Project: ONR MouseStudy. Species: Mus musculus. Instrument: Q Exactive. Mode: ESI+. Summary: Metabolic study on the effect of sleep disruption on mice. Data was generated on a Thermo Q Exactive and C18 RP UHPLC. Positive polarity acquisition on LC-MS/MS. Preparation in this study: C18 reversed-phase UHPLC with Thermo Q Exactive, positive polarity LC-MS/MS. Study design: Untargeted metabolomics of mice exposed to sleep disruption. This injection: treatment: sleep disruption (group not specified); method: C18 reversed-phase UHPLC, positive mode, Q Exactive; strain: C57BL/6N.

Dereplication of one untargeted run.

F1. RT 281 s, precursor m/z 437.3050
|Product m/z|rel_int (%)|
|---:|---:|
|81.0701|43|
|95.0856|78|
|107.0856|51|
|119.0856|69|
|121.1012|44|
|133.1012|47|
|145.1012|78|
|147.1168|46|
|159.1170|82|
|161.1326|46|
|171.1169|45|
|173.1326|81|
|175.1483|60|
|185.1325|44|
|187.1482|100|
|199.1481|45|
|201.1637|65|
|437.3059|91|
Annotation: Level 3: related to the [M+H]+ ion of Dysolenticin B, CC(C)=CC1C=C(C2CCC3(C)C4=CCC5C(C)(C)C(=O)CCC5(C)C4CCC23C)C(=O)O1, with -CH2 (-14.0157 Da). So [M+H]+ of C29H40O3. The link is tentative.
Assigned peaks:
- 437.3059 precursor
- 201.1637 C15H21+
- 199.1481 C15H19+
- 187.1482 C14H19+
- 185.1325 C14H17+
- 175.1483 C13H19+
- 173.1326 C13H17+
- 171.1169 C13H15+
- 161.1326 C12H17+
- 159.1170 C12H15+
- 147.1168 C11H15+
- 145.1012 C11H13+
- 133.1012 C10H13+
- 119.0856 C9H11+
- 107.0856 C8H11+

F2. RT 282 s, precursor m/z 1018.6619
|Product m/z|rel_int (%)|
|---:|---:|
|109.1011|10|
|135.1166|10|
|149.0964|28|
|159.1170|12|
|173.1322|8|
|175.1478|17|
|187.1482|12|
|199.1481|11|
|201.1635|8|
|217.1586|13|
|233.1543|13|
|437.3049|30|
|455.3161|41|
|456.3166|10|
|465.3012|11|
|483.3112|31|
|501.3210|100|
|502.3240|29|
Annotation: C60H92NO12+; most likely C30H44O6 as [2M+NH4]+. No structure assigned. This ion alone may not settle the call.
Assigned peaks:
- 501.3210 C30H45O6+
- 483.3112 C30H43O5+
- 465.3012 C30H41O4+
- 455.3161 C29H43O4+
- 437.3049 C29H41O3+
- 233.1543 C15H21O2+
- 217.1586 C15H21O+
- 201.1635 C15H21+
- 199.1481 C15H19+
- 187.1482 C14H19+
- 175.1478 C13H19+
- 173.1322 C13H17+
- 159.1170 C12H15+
- 149.0964 C10H13O+
- 135.1166 C10H15+
- 109.1011 C8H13+

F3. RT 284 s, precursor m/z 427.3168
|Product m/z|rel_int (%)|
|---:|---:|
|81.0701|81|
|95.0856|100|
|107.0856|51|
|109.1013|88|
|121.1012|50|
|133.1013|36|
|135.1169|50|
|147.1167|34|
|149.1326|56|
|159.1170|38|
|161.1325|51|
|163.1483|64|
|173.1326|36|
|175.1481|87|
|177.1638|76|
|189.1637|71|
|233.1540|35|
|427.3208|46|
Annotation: The ion is C28H43O3+.
Assigned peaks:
- 427.3208 precursor
- 233.1540 C15H21O2+
- 189.1637 C14H21+
- 177.1638 C13H21+
- 175.1481 C13H19+
- 173.1326 C13H17+
- 163.1483 C12H19+
- 161.1325 C12H17+
- 159.1170 C12H15+
- 149.1326 C11H17+
- 147.1167 C11H15+
- 135.1169 C10H15+
- 133.1013 C10H13+
- 109.1013 C8H13+
- 107.0856 C8H11+
- 95.0856 C7H11+
- 81.0701 C6H9+

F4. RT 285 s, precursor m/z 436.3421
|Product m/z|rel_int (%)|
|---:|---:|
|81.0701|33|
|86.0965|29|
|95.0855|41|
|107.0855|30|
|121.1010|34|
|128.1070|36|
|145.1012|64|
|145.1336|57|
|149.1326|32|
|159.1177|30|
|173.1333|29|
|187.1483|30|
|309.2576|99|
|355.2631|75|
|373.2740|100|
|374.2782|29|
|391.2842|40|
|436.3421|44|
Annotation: The ion is C26H46NO4+. Likely class: Steroids and steroid derivatives.
Assigned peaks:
- 436.3421 precursor
- 391.2842 C24H39O4+
- 373.2740 C24H37O3+
- 355.2631 C24H35O2+
- 309.2576 C23H33+
- 187.1483 C14H19+
- 173.1333 C13H17+
- 159.1177 C12H15+
- 149.1326 C11H17+
- 145.1012 C11H13+
- 107.0855 C8H11+
- 95.0855 C7H11+
- 81.0701 C6H9+

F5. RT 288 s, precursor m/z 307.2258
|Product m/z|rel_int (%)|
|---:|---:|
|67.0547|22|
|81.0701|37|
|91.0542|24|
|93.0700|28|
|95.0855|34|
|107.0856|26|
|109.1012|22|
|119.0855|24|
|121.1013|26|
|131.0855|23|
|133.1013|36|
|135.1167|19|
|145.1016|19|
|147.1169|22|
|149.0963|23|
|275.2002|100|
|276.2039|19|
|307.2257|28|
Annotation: The ion is C19H31O3+.
Assigned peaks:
- 307.2257 precursor
- 275.2002 C18H27O2+
- 149.0963 C10H13O+
- 147.1169 C11H15+
- 145.1016 C11H13+
- 135.1167 C10H15+
- 133.1013 C10H13+
- 131.0855 C10H11+
- 119.0855 C9H11+
- 109.1012 C8H13+
- 107.0856 C8H11+
- 95.0855 C7H11+
- 93.0700 C7H9+
- 91.0542 C7H7+
- 81.0701 C6H9+
- 67.0547 C5H7+
Possible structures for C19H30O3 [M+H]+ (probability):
- 10% CCC=CCC1C(=O)C=CC1CCCCCCCC(=O)OC
- 90% other

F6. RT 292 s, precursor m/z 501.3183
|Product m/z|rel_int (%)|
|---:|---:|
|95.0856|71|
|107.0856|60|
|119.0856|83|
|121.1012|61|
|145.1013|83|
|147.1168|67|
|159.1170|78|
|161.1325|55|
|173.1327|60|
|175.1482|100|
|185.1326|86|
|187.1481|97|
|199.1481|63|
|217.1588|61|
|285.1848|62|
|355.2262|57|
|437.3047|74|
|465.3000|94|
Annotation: The ion is C30H45O6+.
Assigned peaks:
- 465.3000 C30H41O4+
- 437.3047 C29H41O3+
- 355.2262 C23H31O3+
- 285.1848 C19H25O2+
- 217.1588 C15H21O+
- 199.1481 C15H19+
- 187.1481 C14H19+
- 185.1326 C14H17+
- 175.1482 C13H19+
- 173.1327 C13H17+
- 161.1325 C12H17+
- 159.1170 C12H15+
- 147.1168 C11H15+
- 145.1013 C11H13+
- 119.0856 C9H11+
- 107.0856 C8H11+
- 95.0856 C7H11+

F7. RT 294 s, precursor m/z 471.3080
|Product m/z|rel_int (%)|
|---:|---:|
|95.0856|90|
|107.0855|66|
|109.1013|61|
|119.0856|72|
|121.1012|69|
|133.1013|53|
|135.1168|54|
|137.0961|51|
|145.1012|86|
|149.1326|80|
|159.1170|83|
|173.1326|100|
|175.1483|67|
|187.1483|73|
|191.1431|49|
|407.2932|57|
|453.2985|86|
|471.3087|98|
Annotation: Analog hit: a known compound | CC1(C(=O)O)CCC2(C)CCC3(C)C(=C2C1)CC(=O)C1C2(C)CCC(=O)C(C)(C)C2CCC13C | [M+H]+ | delta +1.9793 | +O -CH2. So [M+H]+ of C29H42O5. The scaffold is a hypothesis.
Assigned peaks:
- 471.3087 precursor
- 453.2985 C29H41O4+
- 191.1431 C13H19O+
- 187.1483 C14H19+
- 175.1483 C13H19+
- 173.1326 C13H17+
- 159.1170 C12H15+
- 149.1326 C11H17+
- 145.1012 C11H13+
- 137.0961 C9H13O+
- 135.1168 C10H15+
- 133.1013 C10H13+
- 119.0856 C9H11+
- 109.1013 C8H13+
- 107.0855 C8H11+
- 95.0856 C7H11+

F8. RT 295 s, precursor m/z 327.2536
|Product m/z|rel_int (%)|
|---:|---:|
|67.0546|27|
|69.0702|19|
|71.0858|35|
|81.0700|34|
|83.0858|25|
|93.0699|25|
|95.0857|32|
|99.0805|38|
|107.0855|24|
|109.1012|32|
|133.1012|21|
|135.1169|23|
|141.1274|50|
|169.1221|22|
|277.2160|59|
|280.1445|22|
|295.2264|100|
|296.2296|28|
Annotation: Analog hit: FA 18:1;O methyl ester | [M+H-H2O]+ | delta +31.9898 | +O2. That gives C19H35O4+. The scaffold is a hypothesis.
Assigned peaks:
- 295.2264 C18H31O3+
- 277.2160 C18H29O2+
- 169.1221 C10H17O2+
- 135.1169 C10H15+
- 133.1012 C10H13+
- 109.1012 C8H13+
- 107.0855 C8H11+
- 95.0857 C7H11+
- 93.0699 C7H9+
- 83.0858 C6H11+
- 81.0700 C6H9+
- 71.0858 C5H11+
- 69.0702 C5H9+
- 67.0546 C5H7+

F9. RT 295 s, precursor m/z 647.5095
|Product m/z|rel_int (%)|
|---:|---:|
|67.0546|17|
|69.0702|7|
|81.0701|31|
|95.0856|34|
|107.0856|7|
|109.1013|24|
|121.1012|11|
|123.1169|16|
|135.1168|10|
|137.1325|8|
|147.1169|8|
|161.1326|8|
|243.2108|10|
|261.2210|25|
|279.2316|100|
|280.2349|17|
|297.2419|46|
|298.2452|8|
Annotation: The ion is C36H71O9+. This ion alone may not settle the call.
Assigned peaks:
- 297.2419 C18H33O3+
- 279.2316 C18H31O2+
- 261.2210 C18H29O+
- 243.2108 C18H27+
- 161.1326 C12H17+
- 147.1169 C11H15+
- 137.1325 C10H17+
- 135.1168 C10H15+
- 123.1169 C9H15+
- 109.1013 C8H13+
- 107.0856 C8H11+
- 95.0856 C7H11+
- 81.0701 C6H9+
- 69.0702 C5H9+
- 67.0546 C5H7+

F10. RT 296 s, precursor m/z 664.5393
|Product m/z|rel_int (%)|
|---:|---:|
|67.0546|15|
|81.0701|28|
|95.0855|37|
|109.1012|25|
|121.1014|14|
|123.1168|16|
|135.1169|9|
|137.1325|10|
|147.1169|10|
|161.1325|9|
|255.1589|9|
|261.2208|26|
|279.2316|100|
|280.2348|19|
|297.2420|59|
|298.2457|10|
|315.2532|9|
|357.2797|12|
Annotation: C36H74NO9+; most likely C36H70O9 as [M+NH4]+. No structure assigned. Likely class: Fatty Acyls.
Assigned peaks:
- 357.2797 C24H37O2+
- 315.2532 C18H35O4+
- 297.2420 C18H33O3+
- 279.2316 C18H31O2+
- 261.2208 C18H29O+
- 255.1589 C14H23O4+
- 161.1325 C12H17+
- 147.1169 C11H15+
- 137.1325 C10H17+
- 135.1169 C10H15+
- 123.1168 C9H15+
- 109.1012 C8H13+
- 95.0855 C7H11+
- 81.0701 C6H9+
- 67.0546 C5H7+

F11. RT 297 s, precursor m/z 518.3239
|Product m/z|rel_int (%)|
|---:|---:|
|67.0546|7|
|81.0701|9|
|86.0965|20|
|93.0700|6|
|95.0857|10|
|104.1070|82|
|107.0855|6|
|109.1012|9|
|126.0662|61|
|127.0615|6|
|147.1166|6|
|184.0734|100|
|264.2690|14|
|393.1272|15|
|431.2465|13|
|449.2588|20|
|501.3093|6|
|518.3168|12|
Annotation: lysophosphatidylcholine; LPC 18:3; C26H48NO7P; [M+H]+.
Assigned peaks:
- 431.2465 C21H38NO6P+•
- 264.2690 C18H34N+
- 184.0734 C5H15NO4P+
- 147.1166 C11H15+
- 109.1012 C8H13+
- 107.0855 C8H11+
- 104.1070 C5H14NO+
- 95.0857 C7H11+
- 93.0700 C7H9+
- 86.0965 C5H12N+
- 81.0701 C6H9+
- 67.0546 C5H7+

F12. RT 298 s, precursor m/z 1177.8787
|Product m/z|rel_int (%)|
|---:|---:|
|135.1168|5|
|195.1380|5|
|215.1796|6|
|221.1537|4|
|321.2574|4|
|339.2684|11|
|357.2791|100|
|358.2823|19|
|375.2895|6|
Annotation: No annotation.

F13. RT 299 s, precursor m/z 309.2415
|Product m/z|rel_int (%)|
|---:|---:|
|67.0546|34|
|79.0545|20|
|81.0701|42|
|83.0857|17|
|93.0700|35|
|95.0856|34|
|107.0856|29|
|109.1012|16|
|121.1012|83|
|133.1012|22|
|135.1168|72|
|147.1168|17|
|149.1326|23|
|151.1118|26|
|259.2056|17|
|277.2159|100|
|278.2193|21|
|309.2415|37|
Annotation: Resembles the [M+H-H2O]+ spectrum of FA 18:1;O methyl ester (m/z 295.2632); the precursor differs by +O -H2. Ion formula C19H33O3+. The link is tentative.
Assigned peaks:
- 309.2415 precursor
- 277.2159 C18H29O2+
- 259.2056 C18H27O+
- 151.1118 C10H15O+
- 149.1326 C11H17+
- 147.1168 C11H15+
- 135.1168 C10H15+
- 133.1012 C10H13+
- 109.1012 C8H13+
- 107.0856 C8H11+
- 95.0856 C7H11+
- 93.0700 C7H9+
- 83.0857 C6H11+
- 81.0701 C6H9+
- 79.0545 C6H7+
- 67.0546 C5H7+

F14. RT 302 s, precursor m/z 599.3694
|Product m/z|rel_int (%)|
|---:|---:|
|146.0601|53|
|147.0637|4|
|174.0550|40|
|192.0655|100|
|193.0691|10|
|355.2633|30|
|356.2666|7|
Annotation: C34H51N2O7+; most likely C34H47NO7 as [M+NH4]+. No structure assigned. Likely class: Steroids and steroid derivatives.
Assigned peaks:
- 355.2633 C24H35O2+
- 192.0655 C10H10NO3+
- 174.0550 C10H8NO2+
- 146.0601 C9H8NO+
Possible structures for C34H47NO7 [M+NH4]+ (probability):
- 15% CC(CCC(=O)O)C1CCC2C3C(O)CC4CC(OC(=O)CC5C(=O)Nc6ccccc65)CCC4(C)C3CC(O)C12C (in silico)
- 85% other

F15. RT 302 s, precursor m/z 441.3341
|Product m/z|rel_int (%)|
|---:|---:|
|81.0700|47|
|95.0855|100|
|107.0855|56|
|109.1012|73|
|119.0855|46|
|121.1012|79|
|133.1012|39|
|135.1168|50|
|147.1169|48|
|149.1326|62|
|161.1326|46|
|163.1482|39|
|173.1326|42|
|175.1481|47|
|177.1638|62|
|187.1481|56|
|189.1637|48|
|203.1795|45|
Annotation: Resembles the [M+H-2H2O]+ spectrum of Obeticholic acid (CCC1C(O)C2C3CCC(C(C)CCC(=O)O)C3(C)CCC2C2(C)CCC(O)CC12, m/z 385.3101); the precursor differs by +C3H4O. That gives C29H45O3+. The scaffold is a hypothesis.
Assigned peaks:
- 203.1795 C15H23+
- 189.1637 C14H21+
- 187.1481 C14H19+
- 177.1638 C13H21+
- 175.1481 C13H19+
- 173.1326 C13H17+
- 163.1482 C12H19+
- 161.1326 C12H17+
- 149.1326 C11H17+
- 147.1169 C11H15+
- 135.1168 C10H15+
- 133.1012 C10H13+
- 119.0855 C9H11+
- 109.1012 C8H13+
- 107.0855 C8H11+
- 95.0855 C7H11+
- 81.0700 C6H9+

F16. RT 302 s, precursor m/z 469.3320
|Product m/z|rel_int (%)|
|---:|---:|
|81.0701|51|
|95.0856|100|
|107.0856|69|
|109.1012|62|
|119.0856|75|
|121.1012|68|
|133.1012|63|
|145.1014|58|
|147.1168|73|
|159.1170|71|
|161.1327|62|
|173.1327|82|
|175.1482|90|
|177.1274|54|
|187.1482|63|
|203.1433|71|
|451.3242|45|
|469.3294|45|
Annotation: The ion is C30H45O4+. Likely class: Prenol lipids.
Assigned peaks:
- 469.3294 precursor
- 451.3242 C30H43O3+
- 203.1433 C14H19O+
- 187.1482 C14H19+
- 177.1274 C12H17O+
- 175.1482 C13H19+
- 173.1327 C13H17+
- 161.1327 C12H17+
- 159.1170 C12H15+
- 147.1168 C11H15+
- 145.1014 C11H13+
- 133.1012 C10H13+
- 119.0856 C9H11+
- 109.1012 C8H13+
- 107.0856 C8H11+
- 95.0856 C7H11+
- 81.0701 C6H9+

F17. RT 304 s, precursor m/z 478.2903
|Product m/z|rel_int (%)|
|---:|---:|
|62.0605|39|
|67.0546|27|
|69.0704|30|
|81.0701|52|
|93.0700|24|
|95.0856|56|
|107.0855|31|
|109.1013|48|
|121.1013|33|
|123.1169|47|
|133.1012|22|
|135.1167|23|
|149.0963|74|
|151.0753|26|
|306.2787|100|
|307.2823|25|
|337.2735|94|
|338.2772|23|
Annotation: LPE 18:2, C23H44NO7P, [M+H]+; lysophosphatidylethanolamine by its class-specific fragments.
Assigned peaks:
- 337.2735 C21H37O3+
- 306.2787 C20H36NO+
- 151.0753 C9H11O2+
- 149.0963 C10H13O+
- 135.1167 C10H15+
- 133.1012 C10H13+
- 123.1169 C9H15+
- 109.1013 C8H13+
- 107.0855 C8H11+
- 95.0856 C7H11+
- 93.0700 C7H9+
- 81.0701 C6H9+
- 69.0704 C5H9+
- 67.0546 C5H7+
- 62.0605 C2H8NO+

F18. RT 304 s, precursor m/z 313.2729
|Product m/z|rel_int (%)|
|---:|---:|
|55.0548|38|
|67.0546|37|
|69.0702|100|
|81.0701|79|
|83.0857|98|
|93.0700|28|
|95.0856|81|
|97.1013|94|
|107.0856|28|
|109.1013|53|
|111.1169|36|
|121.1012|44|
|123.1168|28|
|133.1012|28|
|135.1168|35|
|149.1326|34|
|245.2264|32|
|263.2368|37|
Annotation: The ion is C19H37O3+.
Assigned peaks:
- 263.2368 C18H31O+
- 245.2264 C18H29+
- 149.1326 C11H17+
- 135.1168 C10H15+
- 133.1012 C10H13+
- 123.1168 C9H15+
- 111.1169 C8H15+
- 109.1013 C8H13+
- 107.0856 C8H11+
- 97.1013 C7H13+
- 95.0856 C7H11+
- 93.0700 C7H9+
- 83.0857 C6H11+
- 81.0701 C6H9+
- 69.0702 C5H9+
- 67.0546 C5H7+
- 55.0548 C4H7+

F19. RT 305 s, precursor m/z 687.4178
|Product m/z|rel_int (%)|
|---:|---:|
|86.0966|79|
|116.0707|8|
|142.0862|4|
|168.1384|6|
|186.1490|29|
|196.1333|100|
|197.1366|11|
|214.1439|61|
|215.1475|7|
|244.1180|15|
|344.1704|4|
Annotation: C33H59N4O11+; most likely C33H55N3O11 as [M+NH4]+. No structure assigned. Likely class: Peptidomimetics.
Assigned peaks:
- 344.1704 C16H26NO7+
- 244.1180 C11H18NO5+
- 214.1439 C11H20NO3+
- 196.1333 C11H18NO2+
- 186.1490 C10H20NO2+
- 168.1384 C10H18NO+
- 142.0862 C7H12NO2+
- 116.0707 C5H10NO2+
- 86.0966 C5H12N+
Possible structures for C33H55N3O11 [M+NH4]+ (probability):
- 20% CC(C)C1OC(=O)C(C(C)C)N(C)C(=O)C(C(C)C)OC(=O)C(C(C)C(=O)O)N(C)C(=O)C(C(C)C)OC(=O)C(C(C)C)N(C)C1=O (in silico)
- 3% CC(C)C1OC(=O)C(C(C)C)N(C)C(=O)C(C(C)C)OC(=O)C(C(C)C)N(C)C(=O)C(C(C)C(=O)O)OC(=O)C(C(C)C)N(C)C1=O (in silico)
- 77% other

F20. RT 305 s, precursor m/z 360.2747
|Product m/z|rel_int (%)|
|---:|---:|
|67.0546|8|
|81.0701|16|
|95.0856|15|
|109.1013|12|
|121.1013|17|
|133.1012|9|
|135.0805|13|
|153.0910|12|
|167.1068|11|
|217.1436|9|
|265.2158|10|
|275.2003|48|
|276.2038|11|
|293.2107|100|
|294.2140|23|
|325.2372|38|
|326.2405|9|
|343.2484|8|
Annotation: C19H38NO5+; most likely C19H34O5 as [M+NH4]+. No structure assigned.
Assigned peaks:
- 343.2484 C19H35O5+
- 325.2372 C19H33O4+
- 293.2107 C18H29O3+
- 275.2003 C18H27O2+
- 265.2158 C17H29O2+
- 217.1436 C11H21O4+
- 167.1068 C10H15O2+
- 153.0910 C9H13O2+
- 135.0805 C9H11O+
- 133.1012 C10H13+
- 109.1013 C8H13+
- 95.0856 C7H11+
- 81.0701 C6H9+
- 67.0546 C5H7+

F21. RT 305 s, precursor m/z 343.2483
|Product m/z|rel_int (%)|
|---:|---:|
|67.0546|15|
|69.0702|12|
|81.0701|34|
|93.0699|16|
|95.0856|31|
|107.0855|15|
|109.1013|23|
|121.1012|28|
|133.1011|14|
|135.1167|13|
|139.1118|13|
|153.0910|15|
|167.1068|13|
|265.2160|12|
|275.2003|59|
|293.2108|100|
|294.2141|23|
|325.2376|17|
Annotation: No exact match. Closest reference: methyl (2E,6E,10R)-10,11-dihydroxy-3,7,11-trimethyldodeca-2,6-dienoate, COC(=O)C=C(C)CCC=C(C)CCC(O)C(C)(C)O ([M+H]+ 285.2060), shifted by +58.0419 (+C3H6O). Likely C19H34O5, observed as [M+H]+. The link is tentative.
Assigned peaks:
- 325.2376 C19H33O4+
- 293.2108 C18H29O3+
- 275.2003 C18H27O2+
- 265.2160 C17H29O2+
- 167.1068 C10H15O2+
- 153.0910 C9H13O2+
- 139.1118 C9H15O+
- 135.1167 C10H15+
- 133.1011 C10H13+
- 109.1013 C8H13+
- 107.0855 C8H11+
- 95.0856 C7H11+
- 93.0699 C7H9+
- 81.0701 C6H9+
- 69.0702 C5H9+
- 67.0546 C5H7+

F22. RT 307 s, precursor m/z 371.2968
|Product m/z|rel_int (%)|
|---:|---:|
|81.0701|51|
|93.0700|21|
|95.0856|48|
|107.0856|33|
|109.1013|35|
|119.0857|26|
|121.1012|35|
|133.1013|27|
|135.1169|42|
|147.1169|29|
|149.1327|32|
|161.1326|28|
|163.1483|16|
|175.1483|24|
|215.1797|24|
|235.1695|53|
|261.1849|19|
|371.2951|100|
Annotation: The ion is C25H39O2+. Likely class: Steroids and steroid derivatives.
Assigned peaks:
- 371.2951 precursor
- 261.1849 C17H25O2+
- 235.1695 C15H23O2+
- 215.1797 C16H23+
- 175.1483 C13H19+
- 163.1483 C12H19+
- 161.1326 C12H17+
- 149.1327 C11H17+
- 147.1169 C11H15+
- 135.1169 C10H15+
- 133.1013 C10H13+
- 119.0857 C9H11+
- 109.1013 C8H13+
- 107.0856 C8H11+
- 95.0856 C7H11+
- 93.0700 C7H9+
- 81.0701 C6H9+

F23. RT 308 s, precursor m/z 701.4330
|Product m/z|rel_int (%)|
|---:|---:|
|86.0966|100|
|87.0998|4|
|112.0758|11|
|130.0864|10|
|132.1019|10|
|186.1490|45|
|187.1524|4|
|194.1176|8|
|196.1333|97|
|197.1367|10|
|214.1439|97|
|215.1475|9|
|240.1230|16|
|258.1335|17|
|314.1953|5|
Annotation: C34H61N4O11+; most likely C34H57N3O11 as [M+NH4]+. No structure assigned. Likely class: Peptidomimetics.
Assigned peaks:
- 314.1953 C16H28NO5+
- 258.1335 C12H20NO5+
- 240.1230 C12H18NO4+
- 214.1439 C11H20NO3+
- 196.1333 C11H18NO2+
- 194.1176 C11H16NO2+
- 186.1490 C10H20NO2+
- 132.1019 C6H14NO2+
- 130.0864 C6H12NO2+
- 112.0758 C6H10NO+
- 86.0966 C5H12N+
Possible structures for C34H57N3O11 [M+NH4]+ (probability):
- 6% CCC(C(=O)O)C1C(=O)OC(C(C)C)C(=O)N(C)C(C(C)C)C(=O)OC(C(C)C)C(=O)N(C)C(C(C)C)C(=O)OC(C(C)C)C(=O)N1C (in silico)
- 4% CC(C)C1OC(=O)C(C(C)C)N(C)C(=O)C(C(C)C)OC(=O)C(C(C)CC(=O)O)N(C)C(=O)C(C(C)C)OC(=O)C(C(C)C)N(C)C1=O (in silico)
- 3% CCC(C(=O)O)C1OC(=O)C(C(C)C)N(C)C(=O)C(C(C)C)OC(=O)C(C(C)C)N(C)C(=O)C(C(C)C)OC(=O)C(C(C)C)N(C)C1=O (in silico)
- 87% other

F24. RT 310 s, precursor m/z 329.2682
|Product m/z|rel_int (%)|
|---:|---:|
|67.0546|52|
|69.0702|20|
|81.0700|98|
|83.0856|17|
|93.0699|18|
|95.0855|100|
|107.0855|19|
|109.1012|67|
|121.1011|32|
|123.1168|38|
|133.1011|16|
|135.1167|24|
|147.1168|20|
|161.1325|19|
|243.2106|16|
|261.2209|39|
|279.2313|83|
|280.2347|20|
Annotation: C19H37O4+; most likely C19H36O4 as [M+H]+. No structure assigned.
Assigned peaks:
- 279.2313 C18H31O2+
- 261.2209 C18H29O+
- 243.2106 C18H27+
- 161.1325 C12H17+
- 147.1168 C11H15+
- 135.1167 C10H15+
- 133.1011 C10H13+
- 123.1168 C9H15+
- 109.1012 C8H13+
- 107.0855 C8H11+
- 95.0855 C7H11+
- 93.0699 C7H9+
- 83.0856 C6H11+
- 81.0700 C6H9+
- 69.0702 C5H9+
- 67.0546 C5H7+
